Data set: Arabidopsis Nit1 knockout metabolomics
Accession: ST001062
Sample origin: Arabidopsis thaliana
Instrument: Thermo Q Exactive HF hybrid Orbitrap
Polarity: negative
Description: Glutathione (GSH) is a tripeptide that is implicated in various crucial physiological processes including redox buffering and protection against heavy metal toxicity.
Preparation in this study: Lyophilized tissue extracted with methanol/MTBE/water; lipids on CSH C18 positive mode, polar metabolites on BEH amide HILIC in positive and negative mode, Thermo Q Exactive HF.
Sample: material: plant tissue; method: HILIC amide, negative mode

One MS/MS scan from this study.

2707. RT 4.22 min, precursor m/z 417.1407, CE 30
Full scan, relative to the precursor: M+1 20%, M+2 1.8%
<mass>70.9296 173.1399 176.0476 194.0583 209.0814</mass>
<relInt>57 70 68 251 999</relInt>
<ann>"" "" "" "" "C11H13O4-"</ann>
Which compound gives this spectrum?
Ion formula C18H25O11-; adduct and structure open.
Structure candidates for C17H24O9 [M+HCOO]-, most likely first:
  Syringin, COc1cc(C=CCO)cc(OC)c1OC1OC(CO)C(O)C(O)C1O (7%)
  COc1cc(C=CCO)c(OC)c(OC2OC(CO)C(O)C(O)C2O)c1 (6%)
  none of these (87%)
